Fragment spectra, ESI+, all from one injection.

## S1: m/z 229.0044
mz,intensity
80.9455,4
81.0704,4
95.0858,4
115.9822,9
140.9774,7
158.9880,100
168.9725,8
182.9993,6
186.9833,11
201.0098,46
No annotation. tR 1.5 min.

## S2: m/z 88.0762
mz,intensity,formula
53.0394,3,C4H5+ (loss of H2O + NH3)
58.0658,3,C3H8N+ (loss of CH2O)
60.0451,5,C2H6NO+ (loss of C2H4)
70.0658,50,C4H8N+ (loss of H2O)
71.0498,11,C4H7O+ (loss of NH3)
71.0691,11,
88.0762,100,C4H10NO+ (precursor)
Ion C4H10NO+, likely [M+H]+ of C4H9NO; structure open. Estimated probability 0.97. tR 1.6 min.
Ranked candidates for C4H9NO [M+H]+: 2-(1-Aziridinyl)ethanol, OCCN1CC1 8%; pyrrolidin-3-ol, OC1CCNC1 4%; none of these 88%

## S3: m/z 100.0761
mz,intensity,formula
56.0502,8,C3H6N+ (loss of C2H4O)
58.0294,3,C2H4NO+ (loss of C3H6)
58.0659,3,C3H8N+ (loss of C2H2O)
59.0611,3,
72.0450,2,C3H6NO+ (loss of C2H4)
72.0562,3,
82.0657,3,C5H8N+ (loss of H2O)
83.0496,2,C5H7O+ (loss of NH3)
83.0609,3,
100.0761,100,C5H10NO+ (precursor)
Composition C5H10NO+; not identified further. Estimated probability 1.00. tR 1.8 min.

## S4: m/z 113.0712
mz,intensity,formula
58.0659,14,C3H8N+ (loss of C2HNO)
67.0548,14,
68.0501,28,C4H6N+ (loss of CH3NO)
70.0658,81,C4H8N+ (loss of HNCO)
72.0450,12,C3H6NO+ (loss of C2H3N)
72.0814,14,
95.0608,35,C5H7N2+ (loss of H2O)
96.0447,16,C5H6NO+ (loss of NH3)
96.0812,67,
113.0712,100,C5H9N2O+ (precursor)
Composition C5H9N2O+; not identified further. Estimated probability 0.99. tR 1.6 min.

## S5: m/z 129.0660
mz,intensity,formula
56.0502,9,C3H6N+ (loss of C2H3NO2)
70.0658,14,C4H8N+ (loss of CHNO2)
83.0609,100,C4H7N2+ (loss of CH2O2)
84.0449,75,C4H6NO+ (loss of CH3NO)
84.0813,26,
86.0606,12,C4H8NO+ (loss of HNCO)
88.0398,22,C3H6NO2+ (loss of C2H3N)
112.0396,26,C5H6NO2+ (loss of NH3)
112.0761,8,
129.0659,28,C5H9N2O2+ (precursor)
Composition C5H9N2O2+; not identified further. Estimated probability 1.00. tR 1.6 min.
Ranked candidates for C5H10N2O3 [M+H-H2O]+: Glutamine, NC(=O)CCC(N)C(=O)O 22%; none of these 78%

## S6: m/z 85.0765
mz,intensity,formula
56.0502,6,C3H6N+ (loss of CH3N)
57.0455,24,C2H5N2+ (loss of C2H4)
57.0536,3,
58.0659,7,C3H8N+ (loss of HCN)
68.0501,57,C4H6N+ (loss of NH3)
85.0765,100,C4H9N2+ (precursor)
Ion formula probably C4H9N2+. Estimated probability 0.89. tR 1.6 min.

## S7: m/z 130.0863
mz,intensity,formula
56.0502,5,C3H6N+ (loss of C3H6O2)
70.0657,5,C4H8N+ (loss of C2H4O2)
72.0814,10,C4H10N+ (loss of C2H2O2)
74.0243,7,C2H4NO2+ (loss of C4H8)
84.0449,79,C4H6NO+ (loss of C2H6O)
84.0813,100,C5H10N+ (loss of CH2O2)
85.0765,5,
112.0760,5,C6H10NO+ (loss of H2O)
113.0712,4,
130.0864,35,C6H12NO2+ (precursor)
Composition C6H12NO2+; not identified further. Estimated probability 1.00. tR 1.7 min.

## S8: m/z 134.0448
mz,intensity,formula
72.0452,4,
74.0243,5,C2H4NO2+ (loss of C2H4O2)
79.0548,9,
88.0398,100,C3H6NO2+ (loss of CH2O2)
88.0760,6,
90.0554,11,C3H8NO2+ (loss of CO2)
105.0337,7,
106.0655,44,
116.0707,4,
117.0742,4,
Ion C4H8NO4+, likely [M+H]+ of C4H7NO4; structure open. Estimated probability 0.96. tR 1.9 min.

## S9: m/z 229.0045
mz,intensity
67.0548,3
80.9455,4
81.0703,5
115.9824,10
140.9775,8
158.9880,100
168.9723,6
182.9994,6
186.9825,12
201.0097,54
No annotation. tR 2.1 min.

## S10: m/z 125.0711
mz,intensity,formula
56.0502,7,C3H6N+ (loss of C3H3NO)
80.0501,9,C5H6N+ (loss of CH3NO)
82.0656,10,C5H8N+ (loss of HNCO)
83.0610,9,C4H7N2+ (loss of C2H2O)
84.0450,6,C4H6NO+ (loss of C2H3N)
96.0687,17,
97.0763,17,C5H9N2+ (loss of CO)
107.0604,8,C6H7N2+ (loss of H2O)
108.0447,6,C6H6NO+ (loss of NH3)
125.0710,100,C6H9N2O+ (precursor)
Composition C6H9N2O+; not identified further. Estimated probability 1.00. tR 1.8 min.

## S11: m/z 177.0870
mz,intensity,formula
55.9352,11,
70.0657,15,C4H8N+
85.0766,29,C4H9N2+ (loss of C2H4O4)
87.0923,34,C4H11N2+ (loss of C2H2O4)
88.0398,12,C3H6NO2+ (loss of C3H7NO2)
90.0554,100,C3H8NO2+ (loss of C3H5NO2)
130.9745,22,
131.0811,19,C5H11N2O2+ (loss of CH2O2)
160.0607,16,C6H10NO4+ (loss of NH3)
177.0884,22,C6H13N2O4+ (precursor)
Composition C6H13N2O4+; not identified further. Estimated probability 0.98. tR 1.6 min.

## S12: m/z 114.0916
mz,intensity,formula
68.0501,10,C4H6N+ (loss of C2H6O)
69.0705,8,C5H9+ (loss of CH3NO)
72.0450,12,C3H6NO+ (loss of C3H6)
72.9377,12,
74.0480,9,
79.0548,8,C6H7+ (loss of H2O + NH3)
86.0606,13,C4H8NO+ (loss of C2H4)
86.0717,20,
96.0812,11,C6H10N+ (loss of H2O)
114.0915,100,C6H12NO+ (precursor)
Composition C6H12NO+; not identified further. Estimated probability 0.98. tR 1.5 min.

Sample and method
Acquired on: Q Exactive Plus
This injection: material: carnitine standard; method: positive mode, Q Exactive Plus; run type: standard
Title: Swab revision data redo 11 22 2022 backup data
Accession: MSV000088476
